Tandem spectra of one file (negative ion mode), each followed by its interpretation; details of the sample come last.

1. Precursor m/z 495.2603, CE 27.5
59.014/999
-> Composition C26H39O9-; not identified further. Estimated probability 0.99.

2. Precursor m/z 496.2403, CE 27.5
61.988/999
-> Formula only (level 4): ion C21H38NO12-; adduct uncertain.

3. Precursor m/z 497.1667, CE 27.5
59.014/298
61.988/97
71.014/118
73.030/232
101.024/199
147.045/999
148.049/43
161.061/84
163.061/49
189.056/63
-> Fragment formulas: 147.045 C9H7O2-, 73.030 C3H5O2-, 59.014 C2H3O2-. C23H29O12-; most likely C23H30O12 as [M-H]-. No structure assigned. Likely class: Cinnamic acids and derivatives. Estimated probability 0.94.

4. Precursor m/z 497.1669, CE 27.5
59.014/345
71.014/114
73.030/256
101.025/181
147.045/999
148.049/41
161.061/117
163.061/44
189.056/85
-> C23H29O12-; most likely C23H30O12 as [M-H]-. No structure assigned. Likely class: Cinnamic acids and derivatives. Estimated probability 0.94.

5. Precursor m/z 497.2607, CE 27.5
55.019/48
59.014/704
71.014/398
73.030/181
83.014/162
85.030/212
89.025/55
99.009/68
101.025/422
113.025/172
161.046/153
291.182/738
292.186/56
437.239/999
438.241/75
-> C22H41O12-; most likely C20H38O10 as [M+CH3COO]-. No structure assigned. Estimated probability 0.76.
Chance of each structure for C20H38O10 [M+CH3COO]-: CCCCCCCCOC1OC(COC2OC(C)C(O)C(O)C2O)C(O)C(O)C1O: 0.09 | CCC(CCOC1OC(COC2OC(C)C(O)C(O)C2O)C(O)C(O)C1O)C(C)C (in silico): 0.05 | CCCCCCCCOC1OC(CO)C(O)C(OC2OC(C)C(O)C(O)C2O)C1O: 0.04 | CCCCCCCCOC1OC(CO)C(OC2OC(C)C(O)C(O)C2O)C(O)C1O: 0.04 | not listed: 0.78

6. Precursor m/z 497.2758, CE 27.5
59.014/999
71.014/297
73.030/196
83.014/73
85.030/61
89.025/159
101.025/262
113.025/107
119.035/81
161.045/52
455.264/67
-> Main product ions: 101.025 C4H5O3-, 71.014 C3H3O2-, 59.014 C2H3O2-. Best ion formula, uncertain: C26H41O9-. Estimated probability 0.64.

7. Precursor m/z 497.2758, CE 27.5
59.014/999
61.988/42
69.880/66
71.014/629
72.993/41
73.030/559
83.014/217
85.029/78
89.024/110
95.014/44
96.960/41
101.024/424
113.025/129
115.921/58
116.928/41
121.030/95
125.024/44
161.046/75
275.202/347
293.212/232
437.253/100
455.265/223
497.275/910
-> C26H41O9-; most likely C26H42O9 as [M-H]-. No structure assigned. Estimated probability 0.97.

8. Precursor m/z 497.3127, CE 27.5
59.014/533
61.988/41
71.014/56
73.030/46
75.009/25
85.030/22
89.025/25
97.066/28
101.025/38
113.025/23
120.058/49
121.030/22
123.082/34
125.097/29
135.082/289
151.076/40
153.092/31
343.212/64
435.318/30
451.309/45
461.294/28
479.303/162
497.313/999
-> Composition C27H45O8-; not identified further. Estimated probability 0.99.

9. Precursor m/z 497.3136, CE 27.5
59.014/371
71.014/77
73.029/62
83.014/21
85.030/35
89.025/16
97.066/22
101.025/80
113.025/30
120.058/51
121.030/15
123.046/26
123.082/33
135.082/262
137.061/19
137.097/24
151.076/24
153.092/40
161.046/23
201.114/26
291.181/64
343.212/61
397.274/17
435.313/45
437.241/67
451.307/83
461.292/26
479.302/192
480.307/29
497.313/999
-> Composition C27H45O8-; not identified further. Estimated probability 0.99.

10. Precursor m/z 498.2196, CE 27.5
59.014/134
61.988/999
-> Formula only (level 4): ion C20H36NO13-; adduct uncertain.

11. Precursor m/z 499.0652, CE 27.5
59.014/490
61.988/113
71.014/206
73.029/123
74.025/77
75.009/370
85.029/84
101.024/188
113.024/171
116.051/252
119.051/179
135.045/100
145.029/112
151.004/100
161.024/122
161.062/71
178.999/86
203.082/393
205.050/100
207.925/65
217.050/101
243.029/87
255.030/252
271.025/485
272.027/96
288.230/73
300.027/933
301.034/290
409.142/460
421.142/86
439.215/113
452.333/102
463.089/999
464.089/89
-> Composition C21H20ClO12-; not identified further. Likely class: Flavonoids. Estimated probability 1.00.

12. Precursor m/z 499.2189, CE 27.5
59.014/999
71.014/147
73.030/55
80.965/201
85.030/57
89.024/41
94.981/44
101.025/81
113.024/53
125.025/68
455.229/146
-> Fragments: 125.025 C6H5O3-, 101.025 C4H5O3-, 71.014 C3H3O2-, 59.014 C2H3O2-. C24H35O11-; most likely C24H36O11 as [M-H]-. No structure assigned. Estimated probability 0.91.

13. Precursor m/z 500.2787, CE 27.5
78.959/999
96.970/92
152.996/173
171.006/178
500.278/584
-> Main product ions: 171.006 C3H8O6P-, 152.996 C3H6O5P-, 78.959 O3P-. C25H43NO7P-; most likely C25H44NO7P as [M-H]-. No structure assigned. Likely class: Glycerophospholipids. Estimated probability 0.98.
Chance of each structure for C25H44NO7P [M-H]-: GP-NAE 20:4, CCCCCC=CCC=CCC=CCC=CCCCC(=O)NCCOP(=O)(O)OCC(O)CO: 0.46 | CCCCCC=CCC=CCC=CCC=CCCCC(=O)C(CN)OP(=O)(O)OCC(O)CO: 0.10 | not listed: 0.44

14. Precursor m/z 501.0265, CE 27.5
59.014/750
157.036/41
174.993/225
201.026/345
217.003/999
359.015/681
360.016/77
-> Unassigned.

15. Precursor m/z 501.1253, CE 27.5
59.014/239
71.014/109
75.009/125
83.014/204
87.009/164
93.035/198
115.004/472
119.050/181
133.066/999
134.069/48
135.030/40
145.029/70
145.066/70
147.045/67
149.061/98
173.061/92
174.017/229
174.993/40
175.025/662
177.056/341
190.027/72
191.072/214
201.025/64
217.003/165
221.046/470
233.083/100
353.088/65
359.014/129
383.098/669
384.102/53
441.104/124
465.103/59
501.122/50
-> Fragment formulas: 383.098 C17H19O10-, 133.066 C9H9O-. Composition C21H25O14-; not identified further. Estimated probability 0.92.

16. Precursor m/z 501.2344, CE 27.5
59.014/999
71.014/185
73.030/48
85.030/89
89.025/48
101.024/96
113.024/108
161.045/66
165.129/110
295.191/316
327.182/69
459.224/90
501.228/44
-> C24H37O11-; most likely C24H38O11 as [M-H]-. No structure assigned. Estimated probability 0.97.

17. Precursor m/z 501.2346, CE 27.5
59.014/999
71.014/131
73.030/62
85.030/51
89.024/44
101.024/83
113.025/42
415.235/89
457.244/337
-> Peaks explained: 415.235 C21H35O8-, 101.024 C4H5O3-, 85.030 C4H5O2-, 73.030 C3H5O2-, 71.014 C3H3O2-, 59.014 C2H3O2-. C24H37O11-; most likely C24H38O11 as [M-H]-. No structure assigned. Estimated probability 0.97.

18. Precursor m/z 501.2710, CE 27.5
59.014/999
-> Formula only (level 4): C25H42O10, [M-H]-.

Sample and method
Source given for the study: Nephrolepis auriculata
Mass spectrometer: Q Exactive
Data set: Reference metabolome of Nephrolepis auriculata, several tissues, redundant spectra removed
